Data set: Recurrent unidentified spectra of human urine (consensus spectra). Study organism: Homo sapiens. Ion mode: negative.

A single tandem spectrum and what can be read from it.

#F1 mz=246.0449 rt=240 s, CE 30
[73.012,1000] "C3H5S-"
[84.045,42] "C4H6NO-"
[166.051,120] "C8H8NO3-"

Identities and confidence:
F1 (246.0449): Ion C9H12NO5S-, likely [M-H]- of C9H13NO5S; structure open. Likely class: Carboxylic acids and derivatives.
